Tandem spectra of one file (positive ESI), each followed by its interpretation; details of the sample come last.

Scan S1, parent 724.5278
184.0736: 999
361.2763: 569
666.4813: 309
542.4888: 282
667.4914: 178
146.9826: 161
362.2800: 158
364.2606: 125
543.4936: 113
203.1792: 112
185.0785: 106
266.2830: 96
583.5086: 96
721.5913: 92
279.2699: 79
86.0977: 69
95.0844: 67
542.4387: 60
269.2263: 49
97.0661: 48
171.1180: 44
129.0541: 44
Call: Composition C41H75NO7P+; not identified further. Retention 7.8 min.
Peaks:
  86.0977 C5H12N+
  97.0661 C6H9O+
  129.0541 C6H9O3+
  171.1180 C13H15+
  184.0736 C5H15NO4P+
  203.1792 C15H23+
  269.2263 C20H29+
  279.2699 C19H35O+
  361.2763 C23H37O3+
  364.2606 C22H36O4+•
  542.4387 C38H56NO+
  583.5086 C39H67O3+

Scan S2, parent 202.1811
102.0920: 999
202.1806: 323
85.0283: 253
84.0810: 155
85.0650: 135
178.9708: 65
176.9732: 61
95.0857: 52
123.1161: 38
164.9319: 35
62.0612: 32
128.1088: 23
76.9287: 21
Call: C11H23NO2, [M+H]+: 4-Hydroxy-1-(2-hydroxyethyl)-2,2,6,6-tetramethylpiperidine or an isomer (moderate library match). C1(O)CC(C)(C)N(CCO)C(C)(C)C1. Retention 0.3 min.
Peaks:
  84.0810 C5H10N+
  85.0650 C5H9O+
  95.0857 C7H11+
  102.0920 C5H12NO+
  202.1806 precursor

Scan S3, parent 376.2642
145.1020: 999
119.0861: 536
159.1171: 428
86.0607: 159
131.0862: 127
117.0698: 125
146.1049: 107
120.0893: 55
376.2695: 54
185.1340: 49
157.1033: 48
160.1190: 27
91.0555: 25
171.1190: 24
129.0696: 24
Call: Best ion formula, uncertain: C26H34NO+. Retention 7.5 min.
Peaks:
  86.0607 C4H8NO+
  117.0698 C9H9+
  119.0861 C9H11+
  131.0862 C10H11+
  145.1020 C11H13+
  159.1171 C12H15+
  185.1340 C14H17+

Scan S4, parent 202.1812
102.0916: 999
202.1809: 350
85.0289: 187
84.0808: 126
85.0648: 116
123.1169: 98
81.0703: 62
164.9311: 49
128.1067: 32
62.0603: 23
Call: [M+H]+, C11H23NO2, CC1(C)CC(O)CC(C)(C)N1CCO, 4-Hydroxy-1-(2-hydroxyethyl)-2,2,6,6-tetramethylpiperidine [level 2]. Retention 0.3 min.
Peaks:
  81.0703 C6H9+
  84.0808 C5H10N+ tetrahydropyridinium (piperidine type)
  85.0648 C5H9O+
  102.0916 C5H12NO+
  123.1169 C9H15+ loss of C2H9NO2
  128.1067 C7H14NO+ loss of C4H10O
  202.1809 precursor

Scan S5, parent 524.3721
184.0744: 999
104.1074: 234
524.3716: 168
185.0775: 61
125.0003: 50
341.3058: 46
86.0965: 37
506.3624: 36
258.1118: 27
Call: lysophosphatidylcholine; LPC 18:0; C26H54NO7P; [M+H]+. The spectrum gives chain length, not branching or attachment site. Retention 7.1 min.
Peaks:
  104.1074 C5H14NO+
  125.0003 C2H6O4P+
  184.0744 C5H15NO4P+
  341.3058 C21H41O3+
  524.3716 precursor

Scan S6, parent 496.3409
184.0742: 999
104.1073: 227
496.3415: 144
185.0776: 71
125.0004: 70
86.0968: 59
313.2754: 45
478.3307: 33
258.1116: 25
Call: [M+H]+ of LPC 16:0, C24H50NO7P (rule-based lipid annotation). The spectrum gives chain length, not branching or attachment site. Retention 6.4 min.
Peaks:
  86.0968 C5H12N+
  104.1073 C5H14NO+
  125.0004 C2H6O4P+
  184.0742 C5H15NO4P+
  313.2754 C19H37O3+
  496.3415 precursor

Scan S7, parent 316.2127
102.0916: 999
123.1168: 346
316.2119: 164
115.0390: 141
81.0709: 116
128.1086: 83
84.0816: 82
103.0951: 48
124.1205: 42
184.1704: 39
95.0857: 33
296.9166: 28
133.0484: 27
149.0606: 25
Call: Likely formula C16H29NO5 ([M+H]+, ion C16H30NO5+). Retention 2.3 min.
Chance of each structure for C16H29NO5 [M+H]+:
  COC(=O)CCC(=O)OCCN1C(C)(C)CC(O)CC1(C)C, p=0.11
  CC1(C)CC(OC(=O)CCCC(=O)O)CC(C)(C)N1CCO (in silico), p=0.03
  COC(=O)CCC(=O)OC1CC(C)(C)N(CCO)C(C)(C)C1 (in silico), p=0.03
  none of these, p=0.83
Peaks:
  81.0709 C6H9+
  84.0816 C5H10N+
  102.0916 C5H12NO+
  115.0390 C5H7O3+
  123.1168 C9H15+
  316.2119 precursor

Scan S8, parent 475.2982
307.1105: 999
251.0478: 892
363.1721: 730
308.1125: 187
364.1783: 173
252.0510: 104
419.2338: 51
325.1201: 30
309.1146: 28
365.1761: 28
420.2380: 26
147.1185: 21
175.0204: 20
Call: Likely formula C28H43O4P ([M+H]+, ion C28H44O4P+). Class: Organic phosphoric acids and derivatives. Retention 7.7 min.
Chance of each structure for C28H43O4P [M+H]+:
  bis(2,4-ditert-butylphenyl) hydrogen phosphate, CC(C)(C)c1ccc(OP(=O)(O)Oc2ccc(C(C)(C)C)cc2C(C)(C)C)c(C(C)(C)C)c1, p=0.30
  bis(2,6-ditert-butylphenyl) hydrogen phosphate, CC(C)(C)c1cccc(C(C)(C)C)c1OP(=O)(O)Oc1c(C(C)(C)C)cccc1C(C)(C)C, p=0.07
  CC(C)(C)CC(C)(C)c1ccc(OP(=O)(O)Oc2ccc(C(C)(C)CC(C)(C)C)cc2)cc1, p=0.04
  bis(3,5-ditert-butylphenyl) hydrogen phosphate, CC(C)(C)c1cc(OP(=O)(O)Oc2cc(C(C)(C)C)cc(C(C)(C)C)c2)cc(C(C)(C)C)c1, p=0.03
  none of these, p=0.56
Peaks:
  251.0478 C12H12O4P+
  307.1105 C16H20O4P+
  363.1721 C20H28O4P+

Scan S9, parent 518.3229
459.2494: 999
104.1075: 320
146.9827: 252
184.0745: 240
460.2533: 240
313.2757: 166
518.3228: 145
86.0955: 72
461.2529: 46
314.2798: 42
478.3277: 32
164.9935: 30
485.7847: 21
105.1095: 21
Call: [M+Na]+ of C24H50NO7P. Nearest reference: LPC 16:0; the fit is partial. Retention 6.4 min.
Peaks:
  104.1075 C5H14NO+
  146.9827 C2H5NaO4P+
  313.2757 C19H37O3+
  459.2494 C21H41NaO7P+ loss of C3H9N

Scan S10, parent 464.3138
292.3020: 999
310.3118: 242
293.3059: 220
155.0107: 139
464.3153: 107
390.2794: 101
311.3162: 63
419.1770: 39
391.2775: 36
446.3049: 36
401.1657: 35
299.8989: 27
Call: Likely formula C23H46NO6P ([M+H]+, ion C23H47NO6P+). Retention 6.7 min.
Chance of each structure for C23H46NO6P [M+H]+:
  CCCCCC=CCC=CCCCCCCCCNCCOP(=O)(O)OCC(O)CO (in silico), p=0.14
  none of these, p=0.86
Peaks:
  155.0107 C3H8O5P+
  292.3020 C20H38N+
  310.3118 C20H40NO+
  390.2794 C20H41NO4P+ loss of C3H6O2
  464.3153 precursor

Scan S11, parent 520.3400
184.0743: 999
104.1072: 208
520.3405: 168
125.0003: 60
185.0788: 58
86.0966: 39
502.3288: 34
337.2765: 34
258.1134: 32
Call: Fragments are those of a lysophosphatidylcholine. Mass fits LPC 18:2, C26H50NO7P, as [M+H]+. Retention 6.2 min.
Peaks:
  104.1072 C5H14NO+
  125.0003 C2H6O4P+
  184.0743 C5H15NO4P+
  520.3405 precursor

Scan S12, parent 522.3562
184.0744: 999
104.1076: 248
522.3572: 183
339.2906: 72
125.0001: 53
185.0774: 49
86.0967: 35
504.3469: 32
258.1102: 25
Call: Level 3: LPC 18:1 | C26H52NO7P | [M+H]+. Retention 6.6 min.
Peaks:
  104.1076 C5H14NO+
  125.0001 C2H6O4P+
  184.0744 C5H15NO4P+
  339.2906 C21H39O3+
  522.3572 precursor

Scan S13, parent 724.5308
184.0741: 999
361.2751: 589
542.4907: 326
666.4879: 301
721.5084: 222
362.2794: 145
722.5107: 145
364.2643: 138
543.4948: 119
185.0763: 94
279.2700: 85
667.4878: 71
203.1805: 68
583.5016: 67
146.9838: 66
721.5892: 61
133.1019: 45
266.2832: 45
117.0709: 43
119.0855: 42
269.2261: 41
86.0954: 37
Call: Composition C41H75NO7P+; not identified further. Class: Glycerophospholipids. Retention 7.9 min.
Peaks:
  117.0709 C9H9+
  119.0855 C9H11+
  133.1019 C10H13+
  146.9838 C4H4O4P+
  184.0741 C5H15NO4P+
  203.1805 C15H23+
  279.2700 C19H35O+
  361.2751 C23H37O3+
  364.2643 C25H34NO+
  666.4879 C38H69NO6P+ loss of C3H6O

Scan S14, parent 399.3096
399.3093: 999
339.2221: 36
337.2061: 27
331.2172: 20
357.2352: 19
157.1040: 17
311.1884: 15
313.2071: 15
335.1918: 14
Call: No confident match or formula. Retention 7.6 min.

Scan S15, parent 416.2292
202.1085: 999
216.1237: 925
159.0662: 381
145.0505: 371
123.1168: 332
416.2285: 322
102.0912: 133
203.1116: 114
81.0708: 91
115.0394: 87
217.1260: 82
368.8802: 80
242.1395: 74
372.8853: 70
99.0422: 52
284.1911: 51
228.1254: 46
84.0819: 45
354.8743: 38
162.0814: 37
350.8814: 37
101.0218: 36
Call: Likely formula C20H33NO8 ([M+H]+, ion C20H34NO8+). Retention 2.9 min.
Chance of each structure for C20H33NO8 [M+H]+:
  COC(=O)CCC(=O)OC1CC(C)(C)N(CCOC(=O)CCC(=O)O)C(C)(C)C1 (in silico), p=0.21
  none of these, p=0.79
Peaks:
  81.0708 C6H9+
  84.0819 C5H10N+
  102.0912 C5H12NO+
  115.0394 C5H7O3+
  123.1168 C9H15+
  145.0505 C6H9O4+
  159.0662 C7H11O4+
  202.1085 C9H16NO4+
  216.1237 C10H18NO4+
  242.1395 C12H20NO4+
  416.2285 precursor

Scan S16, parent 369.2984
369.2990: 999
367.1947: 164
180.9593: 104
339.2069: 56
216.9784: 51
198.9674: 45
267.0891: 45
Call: Unknown. Retention 8.0 min.

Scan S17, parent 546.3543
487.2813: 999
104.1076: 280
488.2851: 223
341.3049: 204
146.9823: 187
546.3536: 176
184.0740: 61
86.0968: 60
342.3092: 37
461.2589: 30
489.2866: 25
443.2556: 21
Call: [M+Na]+ of LPC 18:0, C26H54NO7P; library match, given at the level the spectrum supports. Retention 7.1 min.
Peaks:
  86.0968 C5H12N+
  104.1076 C5H14NO+
  146.9823 C2H5NaO4P+
  341.3049 C21H41O3+
  487.2813 C23H45NaO7P+ loss of C3H9N
  546.3536 precursor

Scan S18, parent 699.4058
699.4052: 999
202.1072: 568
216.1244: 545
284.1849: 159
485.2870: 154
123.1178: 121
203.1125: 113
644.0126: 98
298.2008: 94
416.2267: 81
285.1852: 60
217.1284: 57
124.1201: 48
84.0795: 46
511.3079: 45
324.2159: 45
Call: No confident match or formula. Retention 3.2 min.

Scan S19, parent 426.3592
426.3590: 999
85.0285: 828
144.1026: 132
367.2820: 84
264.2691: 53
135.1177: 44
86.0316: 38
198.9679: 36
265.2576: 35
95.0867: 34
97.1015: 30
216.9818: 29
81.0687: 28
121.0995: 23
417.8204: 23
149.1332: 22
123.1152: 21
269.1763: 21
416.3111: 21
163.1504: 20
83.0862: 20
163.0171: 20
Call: Composition C25H48NO4+; not identified further. Retention 6.9 min.
Peaks:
  85.0285 C4H5O2+
  95.0867 C7H11+
  135.1177 C10H15+
  144.1026 C7H14NO2+
  264.2691 C18H34N+
  426.3590 precursor

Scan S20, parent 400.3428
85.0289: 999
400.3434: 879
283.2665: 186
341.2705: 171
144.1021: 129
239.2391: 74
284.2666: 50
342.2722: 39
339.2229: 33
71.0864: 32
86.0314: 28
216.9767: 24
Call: acylcarnitine; CAR 16:0; C23H45NO4; [M+H]+. Retention 6.8 min.
Peaks:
  85.0289 C4H5O2+
  144.1021 C7H14NO2+
  341.2705 C20H37O4+ loss of C3H9N
  400.3434 precursor

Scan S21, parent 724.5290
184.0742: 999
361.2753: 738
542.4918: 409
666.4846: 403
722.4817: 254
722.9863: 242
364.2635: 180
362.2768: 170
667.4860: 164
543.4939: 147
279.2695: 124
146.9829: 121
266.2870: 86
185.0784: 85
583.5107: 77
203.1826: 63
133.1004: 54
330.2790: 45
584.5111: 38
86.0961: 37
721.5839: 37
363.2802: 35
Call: Composition C41H75NO7P+; not identified further. Retention 8.1 min.
Peaks:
  184.0742 C5H15NO4P+
  279.2695 C19H35O+
  330.2790 C22H36NO+
  361.2753 C23H37O3+
  583.5107 C39H67O3+

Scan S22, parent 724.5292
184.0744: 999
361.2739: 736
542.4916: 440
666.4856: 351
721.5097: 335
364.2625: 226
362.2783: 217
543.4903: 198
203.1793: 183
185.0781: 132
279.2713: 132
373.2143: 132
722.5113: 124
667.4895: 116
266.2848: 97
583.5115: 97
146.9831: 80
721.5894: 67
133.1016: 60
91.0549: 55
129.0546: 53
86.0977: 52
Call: Composition C41H75NO7P+; not identified further. Retention 7.8 min.
Peaks:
  86.0977 C5H12N+
  91.0549 C7H7+
  129.0546 C6H9O3+
  133.1016 C10H13+
  184.0744 C5H15NO4P+
  203.1793 C15H23+
  266.2848 C18H36N+
  361.2739 C23H37O3+
  364.2625 C18H39NO4P+
  373.2143 C19H34O5P+
  543.4903 C33H68O3P+
  583.5115 C39H67O3+
  666.4856 C38H69NO6P+ loss of C3H6O

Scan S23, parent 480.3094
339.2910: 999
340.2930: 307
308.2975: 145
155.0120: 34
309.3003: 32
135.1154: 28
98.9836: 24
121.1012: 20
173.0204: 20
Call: lysophosphatidylethanolamine; LPE 18:1; C23H46NO7P; [M+H]+. Retention 6.5 min.
Peaks:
  339.2910 C21H39O3+

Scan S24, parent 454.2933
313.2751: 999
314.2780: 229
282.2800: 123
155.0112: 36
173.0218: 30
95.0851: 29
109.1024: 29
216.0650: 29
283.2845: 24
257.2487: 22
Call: Level 3: LPE 16:0 | C21H44NO7P | [M+H]+. Retention 6.4 min.
Peaks:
  282.2800 C18H36NO+
  313.2751 C19H37O3+

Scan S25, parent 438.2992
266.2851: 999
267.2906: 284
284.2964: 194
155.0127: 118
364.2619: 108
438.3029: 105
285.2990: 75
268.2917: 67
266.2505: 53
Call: Likely formula C21H44NO6P ([M+H]+, ion C21H45NO6P+). Class: Glycerophospholipids. Retention 6.6 min.
Peaks:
  266.2851 C18H36N+
  284.2964 C18H38NO+
  364.2619 C18H39NO4P+ loss of C3H6O2
  438.3029 precursor

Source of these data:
Source: Mus musculus
Mass spectrometer: impact
Preparation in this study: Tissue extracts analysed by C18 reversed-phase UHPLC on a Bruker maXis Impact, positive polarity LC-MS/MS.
Sample: method: C18 RP-UHPLC positive maXis Impact; treatment: Trichomonas colonization; material: vagina
